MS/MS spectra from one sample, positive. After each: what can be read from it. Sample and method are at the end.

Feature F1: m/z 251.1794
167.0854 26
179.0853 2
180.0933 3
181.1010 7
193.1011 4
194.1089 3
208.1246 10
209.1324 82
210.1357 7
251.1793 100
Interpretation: The ion is C19H23+. Retention time: 4.1 min.
Peak formulas, by exact mass: m/z 167.0854 C13H11+ loss of C6H12 | m/z 181.1010 C14H13+ loss of C5H10 | m/z 193.1011 C15H13+ loss of C4H10 | m/z 208.1246 C16H16+• | m/z 209.1324 C16H17+ loss of C3H6 | m/z 251.1793 C19H23+ (precursor)

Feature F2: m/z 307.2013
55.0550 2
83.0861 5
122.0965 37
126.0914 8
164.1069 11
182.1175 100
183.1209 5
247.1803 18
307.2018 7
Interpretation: Best ion formula, uncertain: C17H27N2O3+. Retention time: 4.1 min.
Peak formulas, by exact mass: m/z 83.0861 C6H11+ | m/z 122.0965 C8H12N+ | m/z 126.0914 C7H12NO+ | m/z 164.1069 C10H14NO+ | m/z 182.1175 C10H16NO2+ | m/z 247.1803 C15H23N2O+ loss of C2H4O2 | m/z 307.2018 C17H27N2O3+ (precursor)

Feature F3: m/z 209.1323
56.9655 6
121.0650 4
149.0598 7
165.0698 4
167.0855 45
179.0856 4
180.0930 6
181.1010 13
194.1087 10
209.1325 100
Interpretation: The ion is C16H17+. Retention time: 4.1 min.
Peak formulas, by exact mass: m/z 165.0698 C13H9+ loss of C3H8 | m/z 167.0855 C13H11+ loss of C3H6 | m/z 179.0856 C14H11+ loss of C2H6 | m/z 180.0930 C14H12+• | m/z 181.1010 C14H13+ loss of C2H4 | m/z 194.1087 C15H14+• | m/z 209.1325 C16H17+ (precursor)

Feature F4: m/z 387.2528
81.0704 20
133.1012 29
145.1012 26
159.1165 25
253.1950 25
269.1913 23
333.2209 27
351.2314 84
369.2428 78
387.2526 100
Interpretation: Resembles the [M+H-H2O]+ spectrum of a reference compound (CC(CCC(=O)O)C1CCC2C3CC(=O)C4CC(O)CCC4(C)C3CCC12C, m/z 373.2737); the precursor differs by +O -H2. Ion formula C24H35O4+. The scaffold is a hypothesis. Retention time: 4.1 min.
Peak formulas, by exact mass: m/z 133.1012 C10H13+ | m/z 145.1012 C11H13+ | m/z 159.1165 C12H15+ | m/z 333.2209 C24H29O+ loss of 3 H2O | m/z 351.2314 C24H31O2+ loss of 2 H2O | m/z 369.2428 C24H33O3+ loss of H2O | m/z 387.2526 C24H35O4+ (precursor)

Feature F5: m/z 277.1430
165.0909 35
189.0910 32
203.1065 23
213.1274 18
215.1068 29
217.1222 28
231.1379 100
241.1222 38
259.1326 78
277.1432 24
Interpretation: Ion C16H21O4+, likely [M+H]+ of C16H20O4; structure open. Retention time: 4.1 min.
Peak formulas, by exact mass: m/z 165.0909 C10H13O2+ | m/z 189.0910 C12H13O2+ loss of C4H8O2 | m/z 203.1065 C13H15O2+ loss of C3H6O2 | m/z 213.1274 C15H17O+ loss of CH2O2 + H2O | m/z 215.1068 C14H15O2+ loss of C2H6O2 | m/z 217.1222 C14H17O2+ loss of C2H4O2 | m/z 231.1379 C15H19O2+ loss of CH2O2 | m/z 241.1222 C16H17O2+ loss of 2 H2O | m/z 259.1326 C16H19O3+ loss of H2O | m/z 277.1432 C16H21O4+ (precursor)
Structure candidates, most likely first: CC1=C(C)C(=O)C(CCC2(C)CCC(=O)O2)=C(C)C1=O as [M+H]+: 0.21 | CC(=CCC1=C(C)C(=O)C(C)=C(C)C1=O)CCC(=O)O as [M+H]+: 0.16 | Tocopheronic acid, CC1=C(C)C(=O)C(CCC(C)(O)CCC(=O)O)=C(C)C1=O as [M+H-H2O]+: 0.07 | none of these: 0.56

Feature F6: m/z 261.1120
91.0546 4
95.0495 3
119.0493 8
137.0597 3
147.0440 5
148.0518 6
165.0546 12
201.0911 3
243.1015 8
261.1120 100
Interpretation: The ion is C15H17O4+. Retention time: 4.2 min.
Peak formulas, by exact mass: m/z 91.0546 C7H7+ | m/z 95.0495 C6H7O+ | m/z 119.0493 C8H7O+ | m/z 137.0597 C8H9O2+ | m/z 147.0440 C9H7O2+ | m/z 148.0518 C9H8O2+• | m/z 165.0546 C9H9O3+ loss of C6H8O | m/z 201.0911 C13H13O2+ loss of C2H4O2 | m/z 243.1015 C15H15O3+ loss of H2O | m/z 261.1120 C15H17O4+ (precursor)

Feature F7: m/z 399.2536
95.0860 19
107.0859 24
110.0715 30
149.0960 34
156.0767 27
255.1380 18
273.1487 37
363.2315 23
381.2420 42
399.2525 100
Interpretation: Best ion formula, uncertain: C25H35O4+. Retention time: 4.2 min.
Peak formulas, by exact mass: m/z 95.0860 C7H11+ | m/z 107.0859 C8H11+ | m/z 149.0960 C10H13O+ | m/z 255.1380 C17H19O2+ | m/z 273.1487 C17H21O3+ | m/z 363.2315 C25H31O2+ loss of 2 H2O | m/z 381.2420 C25H33O3+ loss of H2O | m/z 399.2525 C25H35O4+ (precursor)

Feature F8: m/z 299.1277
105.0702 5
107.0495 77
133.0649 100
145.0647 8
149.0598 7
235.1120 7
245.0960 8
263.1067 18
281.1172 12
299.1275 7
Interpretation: [M+H]+, C18H18O4, O=C1OCC(Cc2cccc(O)c2)C1Cc1cccc(O)c1, Enterolactone [level 2]. (Furanoid lignans). Retention time: 4.2 min.
Peak formulas, by exact mass: m/z 105.0702 C8H9+ | m/z 107.0495 C7H7O+ (*Cc1cccc(O)c1) | m/z 133.0649 C9H9O+ | m/z 145.0647 C10H9O+ | m/z 149.0598 C9H9O2+ | m/z 235.1120 C17H15O+ loss of CH2O2 + H2O | m/z 245.0960 C18H13O+ loss of 3 H2O | m/z 263.1067 C18H15O2+ loss of 2 H2O | m/z 281.1172 C18H17O3+ loss of H2O | m/z 299.1275 C18H19O4+ (precursor)

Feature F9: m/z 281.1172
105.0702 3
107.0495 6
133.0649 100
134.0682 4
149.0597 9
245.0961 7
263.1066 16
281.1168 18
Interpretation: The ion is C18H17O3+. Likely class: Furanoid lignans. Retention time: 4.2 min.
Peak formulas, by exact mass: m/z 107.0495 C7H7O+ | m/z 133.0649 C9H9O+ | m/z 149.0597 C9H9O2+ | m/z 245.0961 C18H13O+ loss of 2 H2O | m/z 263.1066 C18H15O2+ loss of H2O | m/z 281.1168 C18H17O3+ (precursor)
Structure candidates for C18H18O4 [M+H-H2O]+, most likely first: Enterolactone, O=C1OCC(Cc2cccc(O)c2)C1Cc1cccc(O)c1: 0.30 | none of these: 0.70

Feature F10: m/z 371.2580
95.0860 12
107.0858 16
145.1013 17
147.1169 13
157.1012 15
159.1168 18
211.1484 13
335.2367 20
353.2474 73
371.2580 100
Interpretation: The ion is C24H35O3+. Likely class: Steroids and steroid derivatives. Retention time: 4.2 min.
Peak formulas, by exact mass: m/z 95.0860 C7H11+ | m/z 107.0858 C8H11+ | m/z 145.1013 C11H13+ | m/z 147.1169 C11H15+ | m/z 157.1012 C12H13+ | m/z 159.1168 C12H15+ | m/z 211.1484 C16H19+ | m/z 335.2367 C24H31O+ loss of 2 H2O | m/z 353.2474 C24H33O2+ loss of H2O | m/z 371.2580 C24H35O3+ (precursor)

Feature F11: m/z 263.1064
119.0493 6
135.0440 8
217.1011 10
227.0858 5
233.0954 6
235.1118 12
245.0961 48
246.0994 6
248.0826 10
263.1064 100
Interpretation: The ion is C18H15O2+. Retention time: 4.2 min.
Peak formulas, by exact mass: m/z 119.0493 C8H7O+ | m/z 135.0440 C8H7O2+ | m/z 217.1011 C17H13+ loss of CH2O2 | m/z 227.0858 C18H11+ loss of 2 H2O | m/z 233.0954 C17H13O+ loss of CH2O | m/z 235.1118 C17H15O+ loss of CO | m/z 245.0961 C18H13O+ loss of H2O | m/z 248.0826 C17H12O2+• | m/z 263.1064 C18H15O2+ (precursor)

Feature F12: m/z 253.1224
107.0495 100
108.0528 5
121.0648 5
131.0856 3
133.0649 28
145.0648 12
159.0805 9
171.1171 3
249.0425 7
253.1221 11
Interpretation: The ion is C17H17O2+. Retention time: 4.2 min.
Peak formulas, by exact mass: m/z 107.0495 C7H7O+ | m/z 121.0648 C8H9O+ | m/z 133.0649 C9H9O+ | m/z 145.0648 C10H9O+ | m/z 159.0805 C11H11O+ loss of C6H6O | m/z 253.1221 C17H17O2+ (precursor)
Structure candidates for C17H16O2 [M+H]+, most likely first: 2,2'-spirobi[1,3-dihydroindene]-5,5'-diol, Oc1ccc2c(c1)CC1(C2)Cc2ccc(O)cc2C1: 0.05 | 1,5-bis(4-hydroxyphenyl)-1,4-pentadiene, Oc1ccc(C=CCC=Cc2ccc(O)cc2)cc1: 0.04 | Oc1ccc(CC2CC=Cc3cc(O)ccc32)cc1: 0.03 | none of these: 0.88

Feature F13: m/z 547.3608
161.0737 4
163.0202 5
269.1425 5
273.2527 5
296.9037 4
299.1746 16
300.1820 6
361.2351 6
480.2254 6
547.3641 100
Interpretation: Unknown. Retention time: 4.2 min.

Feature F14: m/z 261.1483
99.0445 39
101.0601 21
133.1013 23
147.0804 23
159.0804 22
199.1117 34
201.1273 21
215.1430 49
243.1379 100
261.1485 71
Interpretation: Ion C16H21O3+, likely [M+H]+ of C16H20O3; structure open. Retention time: 4.2 min.
Peak formulas, by exact mass: m/z 99.0445 C5H7O2+ | m/z 101.0601 C5H9O2+ | m/z 133.1013 C10H13+ | m/z 147.0804 C10H11O+ | m/z 159.0804 C11H11O+ | m/z 199.1117 C14H15O+ loss of C2H6O2 | m/z 201.1273 C14H17O+ loss of C2H4O2 | m/z 215.1430 C15H19O+ loss of CH2O2 | m/z 243.1379 C16H19O2+ loss of H2O | m/z 261.1485 C16H21O3+ (precursor)
Structure candidates, most likely first: CC(O)C=CC1C=CC(=O)C1=CCCCCCC(=O)O as [M+H-H2O]+: 0.05 | CC=CCC1C=CC(=O)C1=CCC1CCCC(=O)O1 as [M+H]+: 0.05 | none of these: 0.90

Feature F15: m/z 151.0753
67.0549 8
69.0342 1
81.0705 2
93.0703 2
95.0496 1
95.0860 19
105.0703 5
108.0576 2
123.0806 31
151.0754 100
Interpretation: Ion C9H11O2+, likely [M+H]+ of C9H10O2; structure open. Retention time: 4.2 min.
Peak formulas, by exact mass: m/z 67.0549 C5H7+ loss of C4H4O2 | m/z 69.0342 C4H5O+ loss of C5H6O | m/z 81.0705 C6H9+ loss of C3H2O2 | m/z 93.0703 C7H9+ loss of C2H2O2 | m/z 95.0860 C7H11+ loss of C2O2 | m/z 105.0703 C8H9+ loss of CH2O2 | m/z 123.0806 C8H11O+ loss of CO | m/z 151.0754 C9H11O2+ (precursor)
Structure candidates for C9H10O2 [M+H]+, most likely first: 2-Ethyl-4-(2-furanyl)-2-propenal, CCC(C=O)=Cc1ccco1: 0.12 | 2-methyl-3-(3-methylfuran-2-yl)prop-2-enal, CC(C=O)=Cc1occc1C: 0.06 | none of these: 0.82

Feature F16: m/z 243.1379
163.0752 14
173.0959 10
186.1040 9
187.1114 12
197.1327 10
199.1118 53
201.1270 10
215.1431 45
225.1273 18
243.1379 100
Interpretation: The ion is C16H19O2+. Retention time: 4.3 min.
Peak formulas, by exact mass: m/z 163.0752 C10H11O2+ loss of C6H8 | m/z 173.0959 C12H13O+ loss of C4H6O | m/z 186.1040 C13H14O+• | m/z 187.1114 C13H15O+ loss of C3H4O | m/z 197.1327 C15H17+ loss of CH2O2 | m/z 199.1118 C14H15O+ loss of C2H4O | m/z 201.1270 C14H17O+ loss of C2H2O | m/z 215.1431 C15H19O+ loss of CO | m/z 225.1273 C16H17O+ loss of H2O | m/z 243.1379 C16H19O2+ (precursor)

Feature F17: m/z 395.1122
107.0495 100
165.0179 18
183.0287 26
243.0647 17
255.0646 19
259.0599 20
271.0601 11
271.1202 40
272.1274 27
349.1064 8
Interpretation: Ion C22H19O7+, likely [M+H]+ of C22H18O7; structure open. Likely class: Diarylheptanoids. Retention time: 4.3 min.
Peak formulas, by exact mass: m/z 107.0495 C7H7O+ | m/z 165.0179 C8H5O4+ | m/z 183.0287 C8H7O5+ | m/z 243.0647 C14H11O4+ | m/z 255.0646 C15H11O4+ | m/z 259.0599 C14H11O5+ | m/z 271.0601 C15H11O5+ | m/z 349.1064 C21H17O5+ loss of CH2O2
Structure candidates for C22H18O7 [M+H]+, most likely first: O=C1c2c(O)cc(O)c(Cc3cccc(O)c3)c2OC(c2ccc(O)cc2)C1O: 0.13 | none of these: 0.87

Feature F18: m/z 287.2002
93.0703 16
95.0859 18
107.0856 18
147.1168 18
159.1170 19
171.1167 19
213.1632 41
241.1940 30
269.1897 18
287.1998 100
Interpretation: The ion is C19H27O2+. Retention time: 4.3 min.
Peak formulas, by exact mass: m/z 93.0703 C7H9+ | m/z 95.0859 C7H11+ | m/z 107.0856 C8H11+ | m/z 147.1168 C11H15+ | m/z 159.1170 C12H15+ | m/z 171.1167 C13H15+ | m/z 213.1632 C16H21+ loss of C3H6O2 | m/z 269.1897 C19H25O+ loss of H2O | m/z 287.1998 C19H27O2+ (precursor)

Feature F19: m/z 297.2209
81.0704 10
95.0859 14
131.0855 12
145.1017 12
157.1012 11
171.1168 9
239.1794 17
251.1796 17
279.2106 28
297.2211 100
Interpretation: The ion is C21H29O+. Likely class: Steroids and steroid derivatives. Retention time: 4.3 min.
Peak formulas, by exact mass: m/z 81.0704 C6H9+ | m/z 95.0859 C7H11+ | m/z 131.0855 C10H11+ | m/z 145.1017 C11H13+ | m/z 157.1012 C12H13+ | m/z 171.1168 C13H15+ | m/z 239.1794 C18H23+ loss of C3H6O | m/z 251.1796 C19H23+ loss of C2H6O | m/z 279.2106 C21H27+ loss of H2O | m/z 297.2211 C21H29O+ (precursor)
Structure candidates for C21H30O2 [M+H-H2O]+, most likely first: 16-Dehydropregnenolone, CC(=O)C1=CCC2C3CC=C4CC(O)CCC4(C)C3CCC12C: 0.16 | 3alpha-Ethynyl-3-hydroxy-5alpha-androstan-17-one, C#CC1(O)CCC2(C)C(CCC3C4CCC(=O)C4(C)CCC32)C1: 0.06 | 17-alpha-Pregn-5-en-20-yne-3-beta,17-beta-diol, C#CC1(O)CCC2C3CC=C4CC(O)CCC4(C)C3CCC21C: 0.05 | C#CCC12CCC3C(CCC4CC(O)CCC43C)C1CCC2=O: 0.05 | CC12CCC3C(CC=C4CC(O)CCC43C)C1CCC2=CC=O: 0.04 | none of these: 0.64

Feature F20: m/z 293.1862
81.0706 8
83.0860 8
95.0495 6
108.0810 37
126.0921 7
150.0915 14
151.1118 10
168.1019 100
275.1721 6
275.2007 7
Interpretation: The ion is C16H25N2O3+. Retention time: 4.3 min.
Peak formulas, by exact mass: m/z 81.0706 C6H9+ | m/z 83.0860 C6H11+ | m/z 95.0495 C6H7O+ | m/z 108.0810 C7H10N+ | m/z 126.0921 C7H12NO+ | m/z 150.0915 C9H12NO+ | m/z 151.1118 C10H15O+ | m/z 168.1019 C9H14NO2+

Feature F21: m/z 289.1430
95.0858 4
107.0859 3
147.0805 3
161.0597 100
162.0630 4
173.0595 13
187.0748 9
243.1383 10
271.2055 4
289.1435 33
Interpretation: The ion is C17H21O4+. Likely class: Prenol lipids. Retention time: 4.4 min.
Peak formulas, by exact mass: m/z 95.0858 C7H11+ | m/z 161.0597 C10H9O2+ | m/z 173.0595 C11H9O2+ | m/z 187.0748 C12H11O2+ | m/z 243.1383 C16H19O2+ loss of CH2O2 | m/z 289.1435 C17H21O4+ (precursor)

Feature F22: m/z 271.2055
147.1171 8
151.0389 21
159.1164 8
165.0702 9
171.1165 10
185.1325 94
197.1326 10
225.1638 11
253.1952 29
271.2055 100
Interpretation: The ion is C19H27O+. Retention time: 4.4 min.
Peak formulas, by exact mass: m/z 147.1171 C11H15+ | m/z 159.1164 C12H15+ | m/z 171.1165 C13H15+ | m/z 185.1325 C14H17+ loss of C5H10O | m/z 197.1326 C15H17+ loss of C4H10O | m/z 225.1638 C17H21+ loss of C2H6O | m/z 253.1952 C19H25+ loss of H2O | m/z 271.2055 C19H27O+ (precursor)

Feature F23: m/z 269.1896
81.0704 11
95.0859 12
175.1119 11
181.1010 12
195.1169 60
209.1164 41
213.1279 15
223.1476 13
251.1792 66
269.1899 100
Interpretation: The ion is C19H25O+. Retention time: 4.4 min.
Peak formulas, by exact mass: m/z 81.0704 C6H9+ | m/z 95.0859 C7H11+ | m/z 175.1119 C12H15O+ loss of C7H10 | m/z 181.1010 C14H13+ loss of C5H12O | m/z 195.1169 C15H15+ loss of C4H10O | m/z 213.1279 C15H17O+ loss of C4H8 | m/z 223.1476 C17H19+ loss of C2H6O | m/z 251.1792 C19H23+ loss of H2O | m/z 269.1899 C19H25O+ (precursor)

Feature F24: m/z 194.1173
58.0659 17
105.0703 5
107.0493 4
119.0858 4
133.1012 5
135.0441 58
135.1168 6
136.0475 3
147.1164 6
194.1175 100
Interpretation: The ion is C11H16NO2+. Retention time: 4.4 min.
Peak formulas, by exact mass: m/z 58.0659 C3H8N+ | m/z 105.0703 C8H9+ loss of C3H7NO2 | m/z 107.0493 C7H7O+ loss of C4H9NO | m/z 119.0858 C9H11+ loss of C2H5NO2 | m/z 133.1012 C10H13+ loss of CH3NO2 | m/z 135.0441 C8H7O2+ loss of C3H9N | m/z 135.1168 C10H15+ loss of CHNO2 | m/z 194.1175 C11H16NO2+ (precursor)
Structure candidates for C11H16NO2 [M]+, most likely first: (4-carboxyphenyl)methyl-trimethylazanium, C[N+](C)(C)Cc1ccc(C(=O)O)cc1: 0.30 | none of these: 0.70

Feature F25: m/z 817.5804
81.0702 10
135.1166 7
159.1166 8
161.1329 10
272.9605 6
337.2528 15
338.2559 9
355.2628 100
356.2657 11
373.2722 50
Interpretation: The ion is C48H81O10+. Likely class: Steroids and steroid derivatives. Retention time: 4.4 min.
Peak formulas, by exact mass: m/z 81.0702 C6H9+ | m/z 135.1166 C10H15+ | m/z 159.1166 C12H15+ | m/z 161.1329 C12H17+ | m/z 337.2528 C24H33O+ | m/z 355.2628 C24H35O2+
Structure candidates for C24H40O5 [2M+H]+, most likely first: cholic acid, CC(CCC(=O)O)C1CCC2C3C(O)CC4CC(O)CCC4(C)C3CC(O)C12C: 0.30 | none of these: 0.70

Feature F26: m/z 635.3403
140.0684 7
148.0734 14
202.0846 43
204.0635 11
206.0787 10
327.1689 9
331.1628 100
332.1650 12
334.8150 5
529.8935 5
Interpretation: Unassigned. Retention time: 4.4 min.

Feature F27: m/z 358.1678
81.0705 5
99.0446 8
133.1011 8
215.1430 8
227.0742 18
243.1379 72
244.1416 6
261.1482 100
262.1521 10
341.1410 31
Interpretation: The ion is C17H28NO5S+. Retention time: 4.4 min.
Peak formulas, by exact mass: m/z 81.0705 C6H9+ | m/z 99.0446 C5H7O2+ | m/z 133.1011 C10H13+ | m/z 215.1430 C15H19O+ | m/z 227.0742 C11H15O3S+ | m/z 243.1379 C16H19O2+ | m/z 261.1482 C16H21O3+ loss of CH7NO2S | m/z 341.1410 C17H25O5S+ loss of NH3

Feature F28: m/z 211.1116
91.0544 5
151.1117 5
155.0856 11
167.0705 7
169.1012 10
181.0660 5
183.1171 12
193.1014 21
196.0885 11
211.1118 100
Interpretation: The ion is C15H15O+. Retention time: 4.4 min.
Peak formulas, by exact mass: m/z 91.0544 C7H7+ | m/z 155.0856 C12H11+ loss of C3H4O | m/z 169.1012 C13H13+ loss of C2H2O | m/z 183.1171 C14H15+ loss of CO | m/z 193.1014 C15H13+ loss of H2O | m/z 196.0885 C14H12O+• | m/z 211.1118 C15H15O+ (precursor)

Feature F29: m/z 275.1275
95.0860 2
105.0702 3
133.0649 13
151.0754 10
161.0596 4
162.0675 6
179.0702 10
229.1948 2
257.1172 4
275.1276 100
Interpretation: The ion is C16H19O4+. Retention time: 4.4 min.
Peak formulas, by exact mass: m/z 95.0860 C7H11+ | m/z 105.0702 C8H9+ | m/z 133.0649 C9H9O+ | m/z 151.0754 C9H11O2+ | m/z 161.0596 C10H9O2+ | m/z 162.0675 C10H10O2+• | m/z 179.0702 C10H11O3+ loss of C6H8O | m/z 257.1172 C16H17O3+ loss of H2O | m/z 275.1276 C16H19O4+ (precursor)

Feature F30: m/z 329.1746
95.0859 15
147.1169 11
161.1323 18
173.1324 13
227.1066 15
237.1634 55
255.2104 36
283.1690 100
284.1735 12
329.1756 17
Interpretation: The ion is C20H25O4+. Retention time: 4.4 min.
Peak formulas, by exact mass: m/z 95.0859 C7H11+ | m/z 147.1169 C11H15+ | m/z 161.1323 C12H17+ | m/z 173.1324 C13H17+ | m/z 227.1066 C15H15O2+ | m/z 237.1634 C18H21+ loss of C2H4O4 | m/z 283.1690 C19H23O2+ loss of CH2O2 | m/z 329.1756 C20H25O4+ (precursor)

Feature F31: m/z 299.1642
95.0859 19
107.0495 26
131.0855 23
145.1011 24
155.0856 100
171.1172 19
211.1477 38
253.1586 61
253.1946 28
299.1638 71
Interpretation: The ion is C19H23O3+. Retention time: 4.4 min.
Peak formulas, by exact mass: m/z 95.0859 C7H11+ | m/z 107.0495 C7H7O+ | m/z 131.0855 C10H11+ | m/z 145.1011 C11H13+ | m/z 155.0856 C12H11+ | m/z 171.1172 C13H15+ | m/z 211.1477 C16H19+ loss of C3H4O3 | m/z 253.1586 C18H21O+ loss of CH2O2 | m/z 299.1638 C19H23O3+ (precursor)
Structure candidates for C19H22O3 [M+H]+, most likely first: CC(=O)c1ccc2c(c1)C1C(=O)OCC3(C)CCCC2(C)C13: 0.07 | CC(C)c1ccc2c(c1)C(=O)CC1C3(C)CCCC21OC3=O: 0.04 | none of these: 0.89

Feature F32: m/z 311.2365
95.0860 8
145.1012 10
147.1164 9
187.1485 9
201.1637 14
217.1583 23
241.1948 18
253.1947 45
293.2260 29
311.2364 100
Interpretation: The ion is C22H31O+. Retention time: 4.5 min.
Peak formulas, by exact mass: m/z 95.0860 C7H11+ | m/z 145.1012 C11H13+ | m/z 147.1164 C11H15+ | m/z 187.1485 C14H19+ | m/z 201.1637 C15H21+ | m/z 217.1583 C15H21O+ loss of C7H10 | m/z 241.1948 C18H25+ loss of C4H6O | m/z 253.1947 C19H25+ loss of C3H6O | m/z 293.2260 C22H29+ loss of H2O | m/z 311.2364 C22H31O+ (precursor)
Structure candidates for C22H32O2 [M+H-H2O]+, most likely first: CC(C=O)C1CCC2C3=CC=C4CC(O)CCC4(C)C3CCC21C: 0.30 | CC#CC1(O)CCC2C3CCC4CC(=O)CCC4(C)C3CCC21C: 0.03 | none of these: 0.67

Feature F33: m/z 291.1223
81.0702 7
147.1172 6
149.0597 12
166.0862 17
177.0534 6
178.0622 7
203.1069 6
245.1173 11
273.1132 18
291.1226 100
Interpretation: The ion is C16H19O5+. Retention time: 4.5 min.
Peak formulas, by exact mass: m/z 81.0702 C6H9+ | m/z 147.1172 C11H15+ | m/z 149.0597 C9H9O2+ | m/z 178.0622 C10H10O3+• | m/z 203.1069 C13H15O2+ loss of C3H4O3 | m/z 245.1173 C15H17O3+ loss of CH2O2 | m/z 273.1132 C16H17O4+ loss of H2O | m/z 291.1226 C16H19O5+ (precursor)
Structure candidates, most likely first: Cornexistin, CC=C1CC2=C(C(=O)OC2=O)C(CCC)C(O)C(=O)CC1O as [M+H-H2O]+: 0.07 | C=C(C)C1C2OC(=O)C1C1(C)CC3OC34C(=O)OC2C14C as [M+H]+: 0.06 | CC12C=CC(C)(O1)C1C2C2(C)OC1(C)C1C(=O)OC(=O)C12 as [M+H]+: 0.04 | CC1C(=O)CC2CC3(C)OC3C3OC3C3=CC(OC3=O)C21 as [M+H]+: 0.03 | CC=CC12C(=O)OC3(C)OC4(C)OC(=O)C(=CC1C)C4C32 as [M+H]+: 0.03 | none of these: 0.77

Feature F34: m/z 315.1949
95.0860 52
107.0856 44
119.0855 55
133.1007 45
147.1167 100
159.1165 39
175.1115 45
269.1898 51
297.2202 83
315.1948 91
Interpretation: The ion is C20H27O3+. Retention time: 4.5 min.
Peak formulas, by exact mass: m/z 95.0860 C7H11+ | m/z 107.0856 C8H11+ | m/z 119.0855 C9H11+ | m/z 133.1007 C10H13+ | m/z 147.1167 C11H15+ | m/z 159.1165 C12H15+ | m/z 175.1115 C12H15O+ | m/z 269.1898 C19H25O+ loss of CH2O2 | m/z 315.1948 C20H27O3+ (precursor)
Structure candidates, most likely first: CC(C)(O)c1ccc2c(c1)C(O)CC1C(C)(C(=O)O)CCCC21C as [M+H-H2O]+: 0.08 | CC(C)c1ccc2c(c1)C(=O)CC1C(C)(C(=O)O)CCCC21C as [M+H]+: 0.05 | CC(C)c1ccc2c(c1)C(OO)CC1C(C)(C(=O)O)CCCC21C as [M+H-H2O]+: 0.05 | none of these: 0.82

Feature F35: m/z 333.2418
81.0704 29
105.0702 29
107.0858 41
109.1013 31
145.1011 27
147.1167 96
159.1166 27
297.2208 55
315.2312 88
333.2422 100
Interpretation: Ion C21H33O3+, likely [M+H]+ of C21H32O3; structure open. Retention time: 4.5 min.
Peak formulas, by exact mass: m/z 81.0704 C6H9+ | m/z 105.0702 C8H9+ | m/z 107.0858 C8H11+ | m/z 109.1013 C8H13+ | m/z 145.1011 C11H13+ | m/z 147.1167 C11H15+ | m/z 159.1166 C12H15+ | m/z 297.2208 C21H29O+ loss of 2 H2O | m/z 315.2312 C21H31O2+ loss of H2O | m/z 333.2422 C21H33O3+ (precursor)
Structure candidates for C21H32O3 [M+H]+, most likely first: Alfaxalone, CC(=O)C1CCC2C3CCC4CC(O)CCC4(C)C3C(=O)CC12C: 0.24 | CC(=O)C1CCC2C3CCC4CCC(O)CC4(C)C3C(=O)CC12C: 0.06 | CC(=O)C1CCC2C3CCC4CCCC(O)C4(C)C3C(=O)CC12C: 0.05 | CC(=O)C1CCC2C3CCC4CC(O)C(=O)CC4(C)C3CCC12C: 0.05 | CC(=O)C1CCC2(C)C(CCC3C4CCC(=O)OC4(C)CCC32)C1 (in silico): 0.03 | none of these: 0.57

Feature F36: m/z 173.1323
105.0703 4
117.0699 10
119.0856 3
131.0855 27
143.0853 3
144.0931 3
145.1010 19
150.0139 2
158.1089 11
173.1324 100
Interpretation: The ion is C13H17+. Retention time: 4.5 min.
Peak formulas, by exact mass: m/z 105.0703 C8H9+ loss of C5H8 | m/z 117.0699 C9H9+ loss of C4H8 | m/z 119.0856 C9H11+ loss of C4H6 | m/z 131.0855 C10H11+ loss of C3H6 | m/z 143.0853 C11H11+ loss of C2H6 | m/z 144.0931 C11H12+• | m/z 145.1010 C11H13+ loss of C2H4 | m/z 158.1089 C12H14+• | m/z 173.1324 C13H17+ (precursor)

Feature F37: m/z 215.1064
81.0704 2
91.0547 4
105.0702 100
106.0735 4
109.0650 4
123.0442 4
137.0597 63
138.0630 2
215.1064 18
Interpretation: The ion is C14H15O2+. Likely class: Stilbenes. Retention time: 4.6 min.
Peak formulas, by exact mass: m/z 105.0702 C8H9+ | m/z 123.0442 C7H7O2+ loss of C7H8 | m/z 137.0597 C8H9O2+ loss of C6H6 | m/z 215.1064 C14H15O2+ (precursor)

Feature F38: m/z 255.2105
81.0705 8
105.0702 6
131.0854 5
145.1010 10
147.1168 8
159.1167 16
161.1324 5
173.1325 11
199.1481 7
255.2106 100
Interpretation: The ion is C19H27+. Likely class: Steroids and steroid derivatives. Retention time: 4.6 min.
Peak formulas, by exact mass: m/z 81.0705 C6H9+ | m/z 105.0702 C8H9+ | m/z 131.0854 C10H11+ | m/z 145.1010 C11H13+ | m/z 147.1168 C11H15+ | m/z 159.1167 C12H15+ loss of C7H12 | m/z 161.1324 C12H17+ loss of C7H10 | m/z 173.1325 C13H17+ loss of C6H10 | m/z 199.1481 C15H19+ loss of C4H8 | m/z 255.2106 C19H27+ (precursor)

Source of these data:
Sample origin: Rattus norvegicus
Instrument: Q Exactive
Preparation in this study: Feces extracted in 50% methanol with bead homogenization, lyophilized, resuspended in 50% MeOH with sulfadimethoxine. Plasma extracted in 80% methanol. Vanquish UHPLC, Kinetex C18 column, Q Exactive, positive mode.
Latitude and longitude as deposited: 42.06 N, 87.67 W
Strain: Sprague Dawley
Time: time point 2
Material: feces
Treatment: prebiotic diet (GOS and polydextrose)
Extract: methanol-water methanol-water (1:1)
Method: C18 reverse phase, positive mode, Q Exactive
Project: ONR Primary - Stool and Plasma
